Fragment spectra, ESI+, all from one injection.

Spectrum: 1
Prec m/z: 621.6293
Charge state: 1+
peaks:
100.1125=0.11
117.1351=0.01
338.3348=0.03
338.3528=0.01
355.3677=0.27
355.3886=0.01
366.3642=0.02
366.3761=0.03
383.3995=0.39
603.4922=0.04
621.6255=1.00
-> Ion C40H81N2O2+, likely [M+H]+ of C40H80N2O2; structure open. Class: Fatty Acyls. Confidence 0.98. tR 11.8 min.
Ranked candidates for C40H80N2O2 [M+H]+: CCCCCCCCCCCCCCCCCC(=O)NCCCCCCNC(=O)CCCCCCCCCCCCCCC (in silico), p=19%; N-[(5R)-5-(hexadecanoylamino)hexyl]octadecanamide, CCCCCCCCCCCCCCCCCC(=O)NCCCCC(C)NC(=O)CCCCCCCCCCCCCCC, p=7%; N-[(2R)-6-(hexadecanoylamino)hexan-2-yl]octadecanamide, CCCCCCCCCCCCCCCCCC(=O)NC(C)CCCCNC(=O)CCCCCCCCCCCCCCC, p=4%; something else, p=70%
Annotated peaks: 100.1125 = C6H14N+; 355.3677 = C22H47N2O+; 366.3761 = C24H48NO+; 383.3995 = C24H51N2O+; 621.6255 = C40H81N2O2+ precursor

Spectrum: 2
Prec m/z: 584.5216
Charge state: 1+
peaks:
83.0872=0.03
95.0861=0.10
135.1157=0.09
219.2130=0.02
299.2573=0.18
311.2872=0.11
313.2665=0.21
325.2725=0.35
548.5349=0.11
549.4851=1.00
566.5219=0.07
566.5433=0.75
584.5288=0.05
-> Head-group and chain ions give diacylglycerol: DG 15:0_17:1, C35H66O5, [M+NH4]+. Double-bond positions are not determined. tR 11.4 min.
Annotated peaks: 95.0861 = C7H11+; 135.1157 = C10H15+; 299.2573 = C18H35O3+; 325.2725 = C20H37O3+; 549.4851 = C35H65O4+; 584.5288 = C35H70NO5+ precursor

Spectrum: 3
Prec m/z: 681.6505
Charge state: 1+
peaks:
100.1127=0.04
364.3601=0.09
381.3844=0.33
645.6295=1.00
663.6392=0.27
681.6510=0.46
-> Ion C42H85N2O4+, likely [M+H]+ of C42H84N2O4; structure open. Class: Fatty Acyls. Confidence 0.98. tR 11.1 min.
Ranked candidates for C42H84N2O4 [M+H]+: CCCCCCC(O)CCCCCCCCCCC(=O)NCCCCCCNC(=O)CCCCCCCCCCC(O)CCCCCC, p=46%; CCCCCCCCC(O)CCCCCCCCC(=O)NCCCCCCNC(=O)CCCCCCCCC(O)CCCCCCCC, p=5%; something else, p=49%
Annotated peaks: 100.1127 = C6H14N+; 364.3601 = C24H46NO+; 381.3844 = C24H49N2O+; 645.6295 = C42H81N2O2+; 663.6392 = C42H83N2O3+; 681.6510 = C42H85N2O4+ precursor

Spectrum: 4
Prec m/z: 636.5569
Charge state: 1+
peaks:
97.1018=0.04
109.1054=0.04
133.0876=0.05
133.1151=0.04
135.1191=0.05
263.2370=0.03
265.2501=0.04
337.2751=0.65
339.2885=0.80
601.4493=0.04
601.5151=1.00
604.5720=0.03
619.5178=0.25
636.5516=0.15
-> Ion formula C39H74NO5+; adduct and structure open. Confidence 1.00. tR 11.5 min.
Annotated peaks: 97.1018 = C7H13+; 265.2501 = C18H33O+; 337.2751 = C21H37O3+; 339.2885 = C21H39O3+; 601.5151 = C39H69O4+; 636.5516 = C39H74NO5+ precursor

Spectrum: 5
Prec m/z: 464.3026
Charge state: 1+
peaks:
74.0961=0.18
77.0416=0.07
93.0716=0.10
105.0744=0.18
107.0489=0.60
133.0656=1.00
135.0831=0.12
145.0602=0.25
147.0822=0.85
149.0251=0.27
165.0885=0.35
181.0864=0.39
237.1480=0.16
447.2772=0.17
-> Ion formula C26H42NO6+; adduct and structure open. Confidence 0.95. tR 11.1 min.
Annotated peaks: 107.0489 = C7H7O+; 133.0656 = C9H9O+; 181.0864 = C10H13O3+; 237.1480 = C14H21O3+; 447.2772 = C26H39O6+

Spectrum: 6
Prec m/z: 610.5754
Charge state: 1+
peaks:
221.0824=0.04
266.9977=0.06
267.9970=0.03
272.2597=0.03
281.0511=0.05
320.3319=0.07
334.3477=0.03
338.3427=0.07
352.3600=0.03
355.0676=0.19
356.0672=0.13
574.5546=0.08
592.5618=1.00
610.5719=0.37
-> Ion C38H76NO4+, likely [M+H]+ of C38H75NO4; structure open. Class: Fatty Acyls. Confidence 0.97. tR 11.9 min.
Annotated peaks: 320.3319 = C22H42N+; 338.3427 = C22H44NO+; 574.5546 = C38H72NO2+; 592.5618 = C38H74NO3+; 610.5719 = C38H76NO4+ precursor

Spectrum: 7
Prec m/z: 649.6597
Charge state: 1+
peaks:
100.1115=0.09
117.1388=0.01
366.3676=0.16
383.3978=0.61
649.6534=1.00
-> Ion C42H85N2O2+, likely [M+H]+ of C42H84N2O2; structure open. Class: Fatty Acyls. Confidence 0.99. tR 12.4 min.
Ranked candidates for C42H84N2O2 [M+H]+: N-[6-(octadecanoylamino)hexyl]octadecanamide, CCCCCCCCCCCCCCCCCC(=O)NCCCCCCNC(=O)CCCCCCCCCCCCCCCCC, p=57%; something else, p=43%
Annotated peaks: 100.1115 = C6H14N+; 383.3978 = C24H51N2O+; 649.6534 = C42H85N2O2+ precursor

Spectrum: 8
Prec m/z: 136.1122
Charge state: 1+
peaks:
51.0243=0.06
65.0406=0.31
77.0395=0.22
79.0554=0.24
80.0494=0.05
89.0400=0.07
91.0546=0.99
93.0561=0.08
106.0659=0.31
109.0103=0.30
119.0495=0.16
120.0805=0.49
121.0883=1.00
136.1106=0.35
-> Ion formula C9H14N+; adduct and structure open. Confidence 1.00. tR 11.4 min.
Annotated peaks: 51.0243 = C4H3+; 77.0395 = C6H5+; 79.0554 = C6H7+; 80.0494 = C5H6N+; 91.0546 = C7H7+; 106.0659 = C7H8N+; 120.0805 = C8H10N+; 136.1106 = C9H14N+ precursor

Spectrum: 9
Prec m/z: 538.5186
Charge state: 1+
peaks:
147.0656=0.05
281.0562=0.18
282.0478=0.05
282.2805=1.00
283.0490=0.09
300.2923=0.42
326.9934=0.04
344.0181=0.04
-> Ion C34H68NO3+, likely [M+H]+ of C34H67NO3; structure open. Class: Fatty Acyls. Confidence 0.91. tR 11.7 min.
Ranked candidates for C34H67NO3 [M+H]+: 2-(hexadecanoylamino)ethyl hexadecanoate, CCCCCCCCCCCCCCCC(=O)NCCOC(=O)CCCCCCCCCCCCCCC, p=28%; N-hexadecanoyl-N-(2-hydroxyethyl)hexadecanamide, CCCCCCCCCCCCCCCC(=O)N(CCO)C(=O)CCCCCCCCCCCCCCC, p=18%; 2-(2-heptylnonanoylamino)ethyl 2-hexyldecanoate, CCCCCCCCC(CCCCCC)C(=O)OCCNC(=O)C(CCCCCCC)CCCCCCC, p=4%; something else, p=50%
Annotated peaks: 282.2805 = C18H36NO+; 300.2923 = C18H38NO2+

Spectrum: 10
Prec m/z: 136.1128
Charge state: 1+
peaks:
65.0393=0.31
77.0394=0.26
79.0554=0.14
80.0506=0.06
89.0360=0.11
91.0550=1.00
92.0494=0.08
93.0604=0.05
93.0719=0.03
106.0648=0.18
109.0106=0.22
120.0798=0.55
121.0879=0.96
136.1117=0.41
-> Ion formula C9H14N+; adduct and structure open. Confidence 1.00. tR 11.3 min.
Annotated peaks: 65.0393 = C5H5+; 77.0394 = C6H5+; 79.0554 = C6H7+; 80.0506 = C5H6N+; 91.0550 = C7H7+; 92.0494 = C6H6N+; 106.0648 = C7H8N+; 120.0798 = C8H10N+; 136.1117 = C9H14N+ precursor

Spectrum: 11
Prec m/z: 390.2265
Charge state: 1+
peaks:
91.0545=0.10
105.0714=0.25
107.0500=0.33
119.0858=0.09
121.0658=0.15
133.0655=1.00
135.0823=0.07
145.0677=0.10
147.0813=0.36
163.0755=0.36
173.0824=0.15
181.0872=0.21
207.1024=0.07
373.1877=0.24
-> Ion formula C22H32NO5+; adduct and structure open. Confidence 0.99. tR 11.1 min.
Annotated peaks: 91.0545 = C7H7+; 107.0500 = C7H7O+; 119.0858 = C9H11+; 121.0658 = C8H9O+; 133.0655 = C9H9O+; 147.0813 = C10H11O+; 163.0755 = C10H11O2+; 181.0872 = C10H13O3+; 207.1024 = C12H15O3+

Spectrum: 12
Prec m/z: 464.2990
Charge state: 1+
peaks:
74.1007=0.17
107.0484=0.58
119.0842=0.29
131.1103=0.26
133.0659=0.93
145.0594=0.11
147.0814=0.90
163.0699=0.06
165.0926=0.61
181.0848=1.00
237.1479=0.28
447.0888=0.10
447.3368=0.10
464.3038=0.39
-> Ion formula C26H42NO6+; adduct and structure open. Confidence 0.95. tR 13.0 min.
Annotated peaks: 107.0484 = C7H7O+; 119.0842 = C9H11+; 133.0659 = C9H9O+; 147.0814 = C10H11O+; 181.0848 = C10H13O3+; 237.1479 = C14H21O3+; 464.3038 = C26H42NO6+ precursor

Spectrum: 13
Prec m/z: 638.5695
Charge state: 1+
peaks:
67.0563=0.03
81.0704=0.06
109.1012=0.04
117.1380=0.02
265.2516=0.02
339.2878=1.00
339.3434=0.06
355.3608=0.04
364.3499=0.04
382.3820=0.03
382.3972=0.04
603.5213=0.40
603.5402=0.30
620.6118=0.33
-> Ion formula C39H76NO5+; adduct and structure open. Class: Glycerolipids. Confidence 1.00. tR 12.0 min.
Annotated peaks: 81.0704 = C6H9+; 339.2878 = C21H39O3+; 603.5402 = C39H71O4+

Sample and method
Source given for the study: unidentified soil organisms
MS platform: TripleTOF 5600
Material: soil
Method: positive mode, TripleTOF 5600
Title: Nitrogen deposition soil samples
Accession: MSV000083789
